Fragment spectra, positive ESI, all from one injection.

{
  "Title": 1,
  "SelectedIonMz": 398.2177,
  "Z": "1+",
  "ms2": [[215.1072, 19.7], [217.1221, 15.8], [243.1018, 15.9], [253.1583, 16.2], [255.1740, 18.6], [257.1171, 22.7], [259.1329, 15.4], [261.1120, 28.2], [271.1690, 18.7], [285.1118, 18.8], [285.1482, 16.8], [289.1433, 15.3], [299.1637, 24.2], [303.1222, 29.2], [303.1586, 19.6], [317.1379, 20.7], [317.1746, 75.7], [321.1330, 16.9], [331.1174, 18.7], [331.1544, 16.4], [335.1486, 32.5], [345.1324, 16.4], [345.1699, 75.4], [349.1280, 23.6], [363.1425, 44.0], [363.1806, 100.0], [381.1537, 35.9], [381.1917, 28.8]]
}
Ion C20H32NO7+, likely [M+NH4]+ of C20H28O7; structure open. Elutes at 392 s.
Assigned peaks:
215.1072 C14H15O2+
217.1221 C14H17O2+
253.1583 C18H21O+
255.1740 C18H23O+
271.1690 C18H23O2+
285.1118 C17H17O4+
285.1482 C18H21O3+
289.1433 C17H21O4+
299.1637 C19H23O3+ (CH9NO4 lost)
303.1222 C17H19O5+ (C3H13NO2 lost)
303.1586 C18H23O4+ (C2H9NO3 lost)
317.1379 C18H21O5+ (C2H11NO2 lost)
317.1746 C19H25O4+ (CH7NO3 lost)
321.1330 C17H21O6+ (C3H11NO lost)
331.1544 C19H23O5+ (CH9NO2 lost)
335.1486 C18H23O6+ (C2H9NO lost)
345.1699 C20H25O5+ (2 H2O + NH3 lost)
363.1806 C20H27O6+ (H2O + NH3 lost)
381.1917 C20H29O7+ (NH3 lost)

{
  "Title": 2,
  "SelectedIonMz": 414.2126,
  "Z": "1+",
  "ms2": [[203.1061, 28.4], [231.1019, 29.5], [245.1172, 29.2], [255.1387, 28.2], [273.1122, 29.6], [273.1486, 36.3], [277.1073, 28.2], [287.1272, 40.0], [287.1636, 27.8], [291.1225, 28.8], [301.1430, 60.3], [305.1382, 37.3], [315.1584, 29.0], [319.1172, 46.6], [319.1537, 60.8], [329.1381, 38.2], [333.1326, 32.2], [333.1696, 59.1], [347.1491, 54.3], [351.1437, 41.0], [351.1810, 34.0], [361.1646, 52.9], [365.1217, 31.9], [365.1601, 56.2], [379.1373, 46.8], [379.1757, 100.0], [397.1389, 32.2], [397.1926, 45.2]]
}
Ion C20H32NO8+, likely [M+NH4]+ of C20H28O8; structure open. Elutes at 392 s.
Assigned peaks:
203.1061 C13H15O2+
255.1387 C17H19O2+
273.1486 C17H21O3+
287.1272 C17H19O4+
287.1636 C18H23O3+
301.1430 C18H21O4+
305.1382 C17H21O5+
315.1584 C19H23O4+ (CH9NO4 lost)
319.1172 C17H19O6+ (C3H13NO2 lost)
319.1537 C18H23O5+ (C2H9NO3 lost)
329.1381 C19H21O5+ (CH11NO3 lost)
333.1326 C18H21O6+ (C2H11NO2 lost)
333.1696 C19H25O5+ (CH7NO3 lost)
347.1491 C19H23O6+ (CH9NO2 lost)
351.1437 C18H23O7+ (C2H9NO lost)
351.1810 C19H27O6+ (CH5NO2 lost)
361.1646 C20H25O6+ (2 H2O + NH3 lost)
365.1601 C19H25O7+ (CH7NO lost)
379.1757 C20H27O7+ (H2O + NH3 lost)

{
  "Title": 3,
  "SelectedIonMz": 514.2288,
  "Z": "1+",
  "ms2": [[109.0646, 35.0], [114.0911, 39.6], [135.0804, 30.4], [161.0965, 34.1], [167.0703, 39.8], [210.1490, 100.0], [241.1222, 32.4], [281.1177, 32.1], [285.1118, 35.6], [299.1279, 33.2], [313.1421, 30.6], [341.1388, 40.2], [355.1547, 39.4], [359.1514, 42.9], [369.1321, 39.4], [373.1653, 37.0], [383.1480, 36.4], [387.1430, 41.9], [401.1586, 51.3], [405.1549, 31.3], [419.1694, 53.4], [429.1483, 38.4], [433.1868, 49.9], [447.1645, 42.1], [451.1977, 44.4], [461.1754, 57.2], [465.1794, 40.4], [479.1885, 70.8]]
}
Composition C24H36NO11+; not identified further. Elutes at 394 s.
Assigned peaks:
109.0646 C7H9O+
135.0804 C9H11O+
161.0965 C11H13O+
167.0703 C9H11O3+
210.1490 C12H20NO2+
241.1222 C16H17O2+
281.1177 C18H17O3+
355.1547 C21H23O5+
369.1321 C21H21O6+
373.1653 C21H25O6+
383.1480 C22H23O6+
387.1430 C21H23O7+
401.1586 C22H25O7+
405.1549 C21H25O8+
419.1694 C22H27O8+ (C2H9NO3 lost)
433.1868 C23H29O8+ (CH7NO3 lost)
447.1645 C23H27O9+ (CH9NO2 lost)
451.1977 C23H31O9+ (CH5NO2 lost)

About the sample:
Source given for the study: environmental samples
MS platform: Q Exactive
Sample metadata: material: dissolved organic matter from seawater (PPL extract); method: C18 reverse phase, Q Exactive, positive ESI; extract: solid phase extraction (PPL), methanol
Title: Lab ETNP 2017 and 2018
